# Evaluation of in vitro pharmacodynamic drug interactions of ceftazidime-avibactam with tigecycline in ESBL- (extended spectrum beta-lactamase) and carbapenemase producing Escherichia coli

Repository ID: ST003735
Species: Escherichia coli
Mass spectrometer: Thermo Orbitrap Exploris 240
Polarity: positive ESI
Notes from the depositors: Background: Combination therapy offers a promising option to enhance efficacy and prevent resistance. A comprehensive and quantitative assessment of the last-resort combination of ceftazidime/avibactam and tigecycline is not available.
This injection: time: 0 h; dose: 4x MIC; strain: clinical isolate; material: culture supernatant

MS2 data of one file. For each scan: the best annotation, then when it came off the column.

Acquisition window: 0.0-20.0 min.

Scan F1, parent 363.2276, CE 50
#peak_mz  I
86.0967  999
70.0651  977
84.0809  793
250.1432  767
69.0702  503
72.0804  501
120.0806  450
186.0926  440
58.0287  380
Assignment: Best ion formula, uncertain: C20H31N2O4+. Confidence 0.76. Eluted at 0.9 min.
Peak assignments: 58.0287 C2H4NO+; 69.0702 C5H9+; 70.0651 C4H8N+; 72.0804 C4H10N+; 84.0809 C5H10N+; 86.0967 C5H12N+; 120.0806 C8H10N+; 250.1432 C14H20NO3+

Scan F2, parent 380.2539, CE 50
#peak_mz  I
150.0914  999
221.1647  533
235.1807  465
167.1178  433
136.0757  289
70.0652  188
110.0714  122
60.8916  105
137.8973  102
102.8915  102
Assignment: Best ion formula, uncertain: C20H34N3O4+. Confidence 0.68. Eluted at 1.5 min.
Peak assignments: 70.0652 C4H8N+; 110.0714 C5H8N3+; 136.0757 C8H10NO+; 150.0914 C9H12NO+; 167.1178 C9H15N2O+; 221.1647 C13H21N2O+; 235.1807 C14H23N2O+

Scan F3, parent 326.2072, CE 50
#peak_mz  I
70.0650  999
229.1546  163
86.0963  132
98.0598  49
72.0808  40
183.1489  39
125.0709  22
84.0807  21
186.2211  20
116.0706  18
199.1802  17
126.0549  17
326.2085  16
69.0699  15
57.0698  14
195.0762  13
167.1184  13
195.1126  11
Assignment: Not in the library, but it fragments like diprotin A (CCC(C)C(N)C(=O)N1CCCC1C(=O)NC(C(=O)O)C(C)CC) offset by -16.0313 = -CH4. That gives C16H27N3O4 ([M+H]+). Treat the relationship as a lead only. Eluted at 0.9 min.
Peak assignments: 69.0699 C5H9+; 70.0650 C4H8N+; 86.0963 C5H12N+; 98.0598 C5H8NO+; 116.0706 C5H10NO2+; 126.0549 C6H8NO2+; 167.1184 C9H15N2O+; 183.1489 C10H19N2O+; 195.1126 C10H15N2O2+; 229.1546 C11H21N2O3+ (loss of C5H7NO); 326.2085 C16H28N3O4+ precursor

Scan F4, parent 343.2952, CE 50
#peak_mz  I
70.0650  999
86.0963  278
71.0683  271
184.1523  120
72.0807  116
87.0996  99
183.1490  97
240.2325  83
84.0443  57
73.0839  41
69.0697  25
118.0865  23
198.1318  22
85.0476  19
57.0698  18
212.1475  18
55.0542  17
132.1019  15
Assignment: Composition C19H39N2O3+; not identified further. Likely class: Carboxylic acids and derivatives. Confidence 0.93. Eluted at 0.9 min.
Peak assignments: 70.0650 C4H8N+; 72.0807 C4H10N+; 84.0443 C4H6NO+; 86.0963 C5H12N+; 183.1490 C10H19N2O+; 240.2325 C15H30NO+

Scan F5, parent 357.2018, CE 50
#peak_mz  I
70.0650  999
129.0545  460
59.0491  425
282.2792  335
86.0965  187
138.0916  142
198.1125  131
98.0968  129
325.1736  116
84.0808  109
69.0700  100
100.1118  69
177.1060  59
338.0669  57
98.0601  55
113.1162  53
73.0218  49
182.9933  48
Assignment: Ion C17H29N2O6+, likely [M+H]+ of C17H28N2O6; structure open. Confidence 0.94. Eluted at 1.6 min.
Peak assignments: 59.0491 C3H7O+; 69.0700 C5H9+; 70.0650 C4H8N+; 84.0808 C5H10N+; 86.0965 C5H12N+; 98.0601 C5H8NO+; 98.0968 C6H12N+; 100.1118 C6H14N+; 129.0545 C6H9O3+; 138.0916 C8H12NO+; 198.1125 C10H16NO3+

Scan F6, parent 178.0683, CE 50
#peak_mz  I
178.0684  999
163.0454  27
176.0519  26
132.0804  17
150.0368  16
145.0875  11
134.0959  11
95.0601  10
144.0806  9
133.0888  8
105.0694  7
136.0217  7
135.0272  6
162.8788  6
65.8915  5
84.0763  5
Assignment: Composition C10H12NS+; not identified further. Confidence 0.98. Eluted at 1.6 min.
Peak assignments: 105.0694 C8H9+ (loss of C2H3NS); 132.0804 C9H10N+ (loss of CH2S); 134.0959 C9H12N+ (loss of CS); 135.0272 C8H7S+ (loss of C2H5N); 136.0217 C7H6NS+ (loss of C3H6); 144.0806 C10H10N+ (loss of H2S); 145.0875 C10H11N+•; 150.0368 C8H8NS+ (loss of C2H4); 163.0454 C9H9NS+•; 178.0684 C10H12NS+ precursor

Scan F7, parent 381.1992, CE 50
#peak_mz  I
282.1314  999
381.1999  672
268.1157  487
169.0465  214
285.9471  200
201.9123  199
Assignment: Composition C17H30N2NaO6+; not identified further. Confidence 0.99. Eluted at 1.5 min.
Peak assignments: 169.0465 C6H10NaO4+; 268.1157 C11H19NNaO5+; 282.1314 C12H21NNaO5+ (loss of C5H9NO); 381.1999 C17H30N2NaO6+ precursor

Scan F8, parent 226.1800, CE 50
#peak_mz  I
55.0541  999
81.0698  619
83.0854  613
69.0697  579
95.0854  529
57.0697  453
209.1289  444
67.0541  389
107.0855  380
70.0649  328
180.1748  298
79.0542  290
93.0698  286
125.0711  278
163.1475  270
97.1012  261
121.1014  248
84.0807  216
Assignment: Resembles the [M+H-H2O]+ spectrum of FA 13:1;O2 (m/z 227.1642); the precursor differs by +HN -O. That gives C13H24NO2+. Reads as O replaced by NH (such as acid to amide). The scaffold is a hypothesis. Eluted at 0.8 min.
Peak assignments: 55.0541 C4H7+; 57.0697 C4H9+; 67.0541 C5H7+; 69.0697 C5H9+; 70.0649 C4H8N+; 79.0542 C6H7+; 81.0698 C6H9+; 83.0854 C6H11+; 84.0807 C5H10N+; 93.0698 C7H9+; 95.0854 C7H11+; 97.1012 C7H13+; 107.0855 C8H11+; 121.1014 C9H13+; 163.1475 C12H19+ (loss of CH5NO2); 180.1748 C12H22N+ (loss of CH2O2)

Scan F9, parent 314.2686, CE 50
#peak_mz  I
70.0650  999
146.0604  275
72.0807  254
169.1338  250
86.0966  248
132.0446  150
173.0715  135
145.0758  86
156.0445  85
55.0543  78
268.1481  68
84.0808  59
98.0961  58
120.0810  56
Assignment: Composition C18H36NO3+; not identified further. Confidence 0.97. Eluted at 0.8 min.
Peak assignments: 55.0543 C4H7+; 70.0650 C4H8N+; 72.0807 C4H10N+; 84.0808 C5H10N+; 86.0966 C5H12N+; 98.0961 C6H12N+; 120.0810 C8H10N+

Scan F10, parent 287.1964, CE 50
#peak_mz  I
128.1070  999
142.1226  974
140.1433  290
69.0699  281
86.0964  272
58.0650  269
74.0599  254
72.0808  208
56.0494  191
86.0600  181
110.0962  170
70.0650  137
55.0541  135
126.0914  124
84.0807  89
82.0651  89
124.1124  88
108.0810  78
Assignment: Ion C14H27N2O4+, likely [M+H]+ of C14H26N2O4; structure open. Confidence 0.82. Eluted at 1.5 min.
Peak assignments: 55.0541 C4H7+; 56.0494 C3H6N+; 58.0650 C3H8N+; 69.0699 C5H9+; 70.0650 C4H8N+; 72.0808 C4H10N+; 74.0599 C3H8NO+; 82.0651 C5H8N+; 84.0807 C5H10N+; 86.0600 C4H8NO+; 86.0964 C5H12N+; 108.0810 C7H10N+; 110.0962 C7H12N+; 124.1124 C8H14N+; 126.0914 C7H12NO+; 128.1070 C7H14NO+; 140.1433 C9H18N+; 142.1226 C8H16NO+

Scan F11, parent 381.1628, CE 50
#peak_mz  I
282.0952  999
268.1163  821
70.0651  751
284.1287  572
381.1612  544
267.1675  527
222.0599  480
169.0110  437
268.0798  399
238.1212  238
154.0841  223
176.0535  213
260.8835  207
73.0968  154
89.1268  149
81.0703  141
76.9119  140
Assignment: Ion C16H26N2NaO7+, likely [M+Na]+ of C16H26N2O7; structure open. Confidence 0.94. Eluted at 1.7 min.
Possible structures for C16H26N2O7 [M+Na]+ (probability): CC(C)CC(NC(=O)C(=O)CCC(=O)O)C(=O)NC(C(=O)O)C(C)C (in silico) 12%; CCC(C)C(NC(=O)C(=O)CCC(=O)O)C(=O)NC(C(=O)O)C(C)C (in silico) 6%; not listed 82%
Peak assignments: 70.0651 C4H8N+; 81.0703 C6H9+; 154.0841 C6H13NNaO2+; 169.0110 C5H6NaO5+; 176.0535 C4H11NNaO5+; 222.0599 C7H12NO7+; 267.1675 C12H24N2NaO3+; 268.0798 C10H15NNaO6+; 268.1163 C11H19NNaO5+; 282.0952 C11H17NNaO6+ (loss of C5H9NO); 381.1612 C16H26N2NaO7+ precursor

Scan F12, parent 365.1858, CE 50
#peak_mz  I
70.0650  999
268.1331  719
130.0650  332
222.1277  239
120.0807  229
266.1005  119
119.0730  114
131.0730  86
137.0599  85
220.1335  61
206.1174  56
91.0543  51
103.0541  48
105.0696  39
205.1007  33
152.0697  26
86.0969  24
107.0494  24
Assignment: Ion C22H25N2O3+, likely [M+H]+ of C22H24N2O3; structure open. Confidence 0.76. Eluted at 1.5 min.
Peak assignments: 70.0650 C4H8N+; 91.0543 C7H7+; 103.0541 C8H7+; 119.0730 C8H9N+•; 120.0807 C8H10N+; 130.0650 C9H8N+; 137.0599 C8H9O2+; 206.1174 C12H16NO2+; 220.1335 C13H18NO2+; 222.1277 C16H16N+; 268.1331 C17H18NO2+ (loss of C5H7NO)

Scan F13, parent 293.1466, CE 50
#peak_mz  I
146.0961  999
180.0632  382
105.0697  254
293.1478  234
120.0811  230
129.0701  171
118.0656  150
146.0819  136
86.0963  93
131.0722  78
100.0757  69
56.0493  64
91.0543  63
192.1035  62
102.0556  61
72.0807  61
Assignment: Ion C13H22N2NaO4+, likely [M+Na]+ of C13H22N2O4; structure open. This ion alone may not settle the call. Confidence 0.92. Eluted at 1.7 min.
Peak assignments: 56.0493 C3H6N+; 72.0807 C4H10N+; 86.0963 C5H12N+; 91.0543 C7H7+; 100.0757 C5H10NO+; 102.0556 C4H8NO2+; 105.0697 C8H9+; 118.0656 C8H8N+; 120.0811 C8H10N+; 129.0701 C10H9+; 146.0819 C6H12NO3+; 146.0961 C10H12N+; 180.0632 C7H11NNaO3+; 293.1478 C13H22N2NaO4+ precursor

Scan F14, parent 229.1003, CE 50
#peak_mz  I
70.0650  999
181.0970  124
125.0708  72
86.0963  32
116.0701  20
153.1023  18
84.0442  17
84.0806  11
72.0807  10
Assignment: Ion C10H17N2O2S+, likely [M+H]+ of C10H16N2O2S; structure open. Likely class: Carboxylic acids and derivatives. Confidence 0.97. Eluted at 0.9 min.
Possible structures for C10H16N2O2S [M+H]+ (probability): cyclo(methionylpropyl), CSCCC1NC(=O)C2CCCN2C1=O 49%; not listed 51%
Peak assignments: 70.0650 C4H8N+; 125.0708 C6H9N2O+; 181.0970 C9H13N2O2+ (loss of CH4S)

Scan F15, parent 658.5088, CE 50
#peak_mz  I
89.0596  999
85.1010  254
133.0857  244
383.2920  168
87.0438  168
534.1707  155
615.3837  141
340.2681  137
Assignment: Ion C33H72NO11+, likely [M+NH4]+ of C33H68O11; structure open. Confidence 0.91. Eluted at 0.8 min.
Possible structures for C33H68O11 [M+NH4]+ (probability): C13-Alcohol-10-ethoxylate, CCCCCCCCCCCCCOCCOCCOCCOCCOCCOCCOCCOCCOCCOCCO 45%; CC(C)CCCCCCCCCCOCCOCCOCCOCCOCCOCCOCCOCCOCCOCCO 7%; not listed 48%
Peak assignments: 85.1010 C6H13+; 87.0438 C4H7O2+; 89.0596 C4H9O2+; 133.0857 C6H13O3+

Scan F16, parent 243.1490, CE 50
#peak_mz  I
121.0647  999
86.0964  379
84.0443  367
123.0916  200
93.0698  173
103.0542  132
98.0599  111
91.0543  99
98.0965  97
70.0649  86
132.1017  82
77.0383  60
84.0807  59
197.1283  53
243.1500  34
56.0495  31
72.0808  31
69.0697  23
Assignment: Composition C15H19N2O+; not identified further. Confidence 0.99. Eluted at 1.6 min.
Peak assignments: 70.0649 C4H8N+; 77.0383 C6H5+; 84.0443 C4H6NO+; 84.0807 C5H10N+; 86.0964 C5H12N+; 91.0543 C7H7+; 93.0698 C7H9+; 98.0599 C5H8NO+; 98.0965 C6H12N+; 103.0542 C8H7+; 121.0647 C8H9O+; 123.0916 C7H11N2+; 243.1500 C15H19N2O+ precursor

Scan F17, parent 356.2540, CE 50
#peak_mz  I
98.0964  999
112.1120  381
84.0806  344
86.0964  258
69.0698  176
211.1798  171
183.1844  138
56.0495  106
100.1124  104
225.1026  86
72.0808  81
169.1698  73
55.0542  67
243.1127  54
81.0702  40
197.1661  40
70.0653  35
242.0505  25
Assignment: Ion C18H34N3O4+, likely [M+H]+ of C18H33N3O4; structure open. Confidence 0.87. Eluted at 1.5 min.
Peak assignments: 55.0542 C4H7+; 56.0495 C3H6N+; 69.0698 C5H9+; 72.0808 C4H10N+; 81.0702 C6H9+; 84.0806 C5H10N+; 86.0964 C5H12N+; 98.0964 C6H12N+; 100.1124 C6H14N+; 112.1120 C7H14N+; 169.1698 C10H21N2+; 183.1844 C11H23N2+; 211.1798 C12H23N2O+

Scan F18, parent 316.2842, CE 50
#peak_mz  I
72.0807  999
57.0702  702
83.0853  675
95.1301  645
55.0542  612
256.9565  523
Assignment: Composition C18H38NO3+; not identified further. Confidence 0.99. Eluted at 0.8 min.
Possible structures for C18H34O3 [M+NH4]+ (probability): 3-pentadecyloxirane-2-carboxylic acid, CCCCCCCCCCCCCCCC1OC1C(=O)O 11%; not listed 89%
Peak assignments: 55.0542 C4H7+; 57.0702 C4H9+; 72.0807 C4H10N+; 83.0853 C6H11+

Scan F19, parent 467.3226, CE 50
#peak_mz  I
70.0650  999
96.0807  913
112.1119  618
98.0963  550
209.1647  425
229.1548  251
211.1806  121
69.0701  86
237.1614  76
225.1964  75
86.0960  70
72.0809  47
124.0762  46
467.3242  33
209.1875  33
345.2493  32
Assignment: Best formula C24H42N4O5 as [M+H]+; not identified further. Eluted at 1.5 min.
Peak assignments: 69.0701 C5H9+; 70.0650 C4H8N+; 72.0809 C4H10N+; 86.0960 C5H12N+; 96.0807 C6H10N+; 98.0963 C6H12N+; 112.1119 C7H14N+; 124.0762 C7H10NO+; 209.1647 C12H21N2O+; 211.1806 C12H23N2O+; 225.1964 C13H25N2O+; 229.1548 C11H21N2O3+; 467.3242 C24H43N4O5+ precursor

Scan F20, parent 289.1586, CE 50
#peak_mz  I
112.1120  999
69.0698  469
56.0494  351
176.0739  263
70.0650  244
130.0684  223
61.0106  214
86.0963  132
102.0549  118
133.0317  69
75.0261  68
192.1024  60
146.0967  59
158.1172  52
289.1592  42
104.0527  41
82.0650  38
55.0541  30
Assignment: Best ion formula, uncertain: C13H25N2O3S+. Confidence 0.61. Eluted at 1.6 min.
Peak assignments: 56.0494 C3H6N+; 61.0106 C2H5S+; 69.0698 C5H9+; 70.0650 C4H8N+; 75.0261 C3H7S+; 86.0963 C5H12N+; 102.0549 C4H8NO2+; 104.0527 C4H10NS+; 112.1120 C7H14N+; 130.0684 C6H12NS+; 133.0317 C5H9O2S+; 146.0967 C10H12N+; 158.1172 C8H16NO2+; 176.0739 C7H14NO2S+; 192.1024 C11H14NO2+ (loss of C2H11NOS); 289.1592 C13H25N2O3S+ precursor
